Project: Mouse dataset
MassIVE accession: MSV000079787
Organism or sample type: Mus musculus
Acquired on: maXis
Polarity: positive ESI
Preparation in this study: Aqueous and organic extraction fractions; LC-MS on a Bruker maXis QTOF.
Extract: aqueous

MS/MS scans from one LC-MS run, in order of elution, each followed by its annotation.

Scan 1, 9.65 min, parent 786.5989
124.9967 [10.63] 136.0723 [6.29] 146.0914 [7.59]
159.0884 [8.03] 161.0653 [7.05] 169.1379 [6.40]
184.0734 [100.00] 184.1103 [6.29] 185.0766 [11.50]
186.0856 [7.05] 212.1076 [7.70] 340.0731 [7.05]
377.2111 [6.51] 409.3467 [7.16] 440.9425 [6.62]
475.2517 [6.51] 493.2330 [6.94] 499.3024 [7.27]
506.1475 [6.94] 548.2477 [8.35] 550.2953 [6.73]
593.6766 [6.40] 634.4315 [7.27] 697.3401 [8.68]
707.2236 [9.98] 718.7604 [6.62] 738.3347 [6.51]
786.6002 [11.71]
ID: phosphatidylcholine; PC 36:2; C44H84NO8P; [M+H]+.
Peaks:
- 184.0734: C5H15NO4P+
- 212.1076: C14H14NO+
- 377.2111: C25H29O3+
- 409.3467: C29H45O+
- 786.6002: C44H85NO8P+ precursor

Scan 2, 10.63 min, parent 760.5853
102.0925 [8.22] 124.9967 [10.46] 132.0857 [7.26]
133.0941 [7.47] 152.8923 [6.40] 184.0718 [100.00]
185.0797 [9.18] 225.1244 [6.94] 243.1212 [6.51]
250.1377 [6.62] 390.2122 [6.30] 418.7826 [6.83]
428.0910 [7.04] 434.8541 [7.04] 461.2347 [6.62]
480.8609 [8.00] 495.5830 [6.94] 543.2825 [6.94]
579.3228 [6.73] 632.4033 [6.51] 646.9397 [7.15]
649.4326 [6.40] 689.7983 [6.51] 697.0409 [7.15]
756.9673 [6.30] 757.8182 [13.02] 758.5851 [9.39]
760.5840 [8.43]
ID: phosphatidylcholine; PC 34:1; C42H82NO8P; [M+H]+.
Peaks:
- 184.0718: C5H15NO4P+
- 185.0797: C9H13O4+
- 225.1244: C9H22O4P+
- 243.1212: C12H19O5+
- 760.5840: C42H83NO8P+ precursor

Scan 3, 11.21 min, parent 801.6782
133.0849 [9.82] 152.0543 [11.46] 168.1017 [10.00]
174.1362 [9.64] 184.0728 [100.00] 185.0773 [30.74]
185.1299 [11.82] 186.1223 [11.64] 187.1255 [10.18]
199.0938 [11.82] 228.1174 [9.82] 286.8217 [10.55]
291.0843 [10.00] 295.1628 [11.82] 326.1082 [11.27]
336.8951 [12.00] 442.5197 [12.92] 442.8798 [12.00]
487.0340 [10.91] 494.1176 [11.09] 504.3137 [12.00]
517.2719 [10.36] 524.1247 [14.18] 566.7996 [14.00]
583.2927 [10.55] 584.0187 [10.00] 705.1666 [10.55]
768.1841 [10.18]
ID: Lipid: SM 41:1;O2 (C46H93N2O6P, [M+H]+).
Peaks:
- 168.1017: C9H14NO2+
- 184.0728: C5H15NO4P+

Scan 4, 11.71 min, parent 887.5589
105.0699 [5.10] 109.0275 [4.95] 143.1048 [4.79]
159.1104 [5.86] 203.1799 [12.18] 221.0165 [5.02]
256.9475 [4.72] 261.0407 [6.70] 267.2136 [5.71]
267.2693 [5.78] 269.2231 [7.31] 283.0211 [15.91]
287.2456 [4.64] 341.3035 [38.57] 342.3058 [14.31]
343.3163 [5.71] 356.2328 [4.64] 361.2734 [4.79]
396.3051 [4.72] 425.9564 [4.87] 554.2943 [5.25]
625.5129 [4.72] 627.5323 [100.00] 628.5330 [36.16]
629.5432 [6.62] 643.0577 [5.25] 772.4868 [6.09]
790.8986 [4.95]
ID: Ion C47H84O13P+, likely [M+H]+ of C47H83O13P; structure open. Confidence 0.91.
Peaks:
- 105.0699: C8H9+
- 109.0275: C6H5O2+
- 203.1799: C15H23+
- 267.2693: C18H35O+
- 341.3035: C21H41O3+
- 361.2734: C23H37O3+
- 627.5323: C41H71O4+

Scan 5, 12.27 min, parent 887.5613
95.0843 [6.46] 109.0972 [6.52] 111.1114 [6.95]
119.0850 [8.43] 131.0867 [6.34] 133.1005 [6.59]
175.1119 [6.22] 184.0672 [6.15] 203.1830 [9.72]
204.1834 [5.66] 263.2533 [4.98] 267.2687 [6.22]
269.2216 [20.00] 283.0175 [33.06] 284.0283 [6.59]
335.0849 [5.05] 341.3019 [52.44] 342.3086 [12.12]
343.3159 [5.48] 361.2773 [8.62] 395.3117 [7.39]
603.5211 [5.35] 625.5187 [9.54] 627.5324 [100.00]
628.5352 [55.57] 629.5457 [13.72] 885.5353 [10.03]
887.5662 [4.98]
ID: Ion C47H84O13P+, likely [M+H]+ of C47H83O13P; structure open. Confidence 0.94.
Peaks:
- 95.0843: C7H11+
- 119.0850: C9H11+
- 133.1005: C10H13+
- 175.1119: C12H15O+
- 267.2687: C18H35O+
- 341.3019: C21H41O3+
- 395.3117: C24H43O4+
- 627.5324: C41H71O4+
- 629.5457: C41H73O4+
- 887.5662: C47H84O13P+ precursor

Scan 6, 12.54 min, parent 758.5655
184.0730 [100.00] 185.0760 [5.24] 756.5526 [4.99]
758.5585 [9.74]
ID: [M+H]+ of PC 34:2, C42H80NO8P (rule-based lipid annotation).
Peaks:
- 184.0730: C5H15NO4P+
- 758.5585: C42H81NO8P+ precursor

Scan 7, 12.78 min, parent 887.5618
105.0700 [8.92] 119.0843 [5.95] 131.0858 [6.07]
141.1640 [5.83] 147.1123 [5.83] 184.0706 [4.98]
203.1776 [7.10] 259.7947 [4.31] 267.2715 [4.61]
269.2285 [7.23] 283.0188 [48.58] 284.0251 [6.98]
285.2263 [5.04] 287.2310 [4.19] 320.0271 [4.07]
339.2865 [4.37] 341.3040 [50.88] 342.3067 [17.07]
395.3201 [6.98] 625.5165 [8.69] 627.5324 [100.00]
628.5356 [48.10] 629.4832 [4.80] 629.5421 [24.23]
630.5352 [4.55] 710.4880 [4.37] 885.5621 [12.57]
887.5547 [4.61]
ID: Ion C47H84O13P+, likely [M+H]+ of C47H83O13P; structure open. Likely class: Glycerophospholipids. Confidence 0.94.
Peaks:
- 105.0700: C8H9+
- 119.0843: C9H11+
- 131.0858: C10H11+
- 141.1640: C10H21+
- 203.1776: C15H23+
- 283.0188: C8H12O9P+
- 339.2865: C21H39O3+
- 341.3040: C21H41O3+
- 627.5324: C41H71O4+
- 887.5547: C47H84O13P+ precursor

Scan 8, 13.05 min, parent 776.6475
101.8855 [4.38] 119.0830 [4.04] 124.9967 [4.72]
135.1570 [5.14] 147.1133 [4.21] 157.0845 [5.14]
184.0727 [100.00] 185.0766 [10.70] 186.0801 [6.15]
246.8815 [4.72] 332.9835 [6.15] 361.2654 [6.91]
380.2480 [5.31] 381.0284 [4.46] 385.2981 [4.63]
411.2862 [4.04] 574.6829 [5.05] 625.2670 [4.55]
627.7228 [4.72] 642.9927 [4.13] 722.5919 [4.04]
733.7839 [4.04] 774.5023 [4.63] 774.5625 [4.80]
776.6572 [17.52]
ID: ether phosphatidylcholine; PC O-36:0; C44H90NO7P; [M+H]+.
Peaks:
- 157.0845: C8H13O3+
- 184.0727: C5H15NO4P+
- 776.6572: C44H91NO7P+ precursor

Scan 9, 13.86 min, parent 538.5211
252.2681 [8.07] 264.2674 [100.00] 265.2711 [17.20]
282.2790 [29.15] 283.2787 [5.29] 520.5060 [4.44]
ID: ceramide; Cer 18:1;O2/16:0; C34H67NO3; [M+H]+.
Peaks:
- 252.2681: C17H34N+
- 264.2674: C18H34N+
- 282.2790: C18H36NO+
- 520.5060: C34H66NO2+
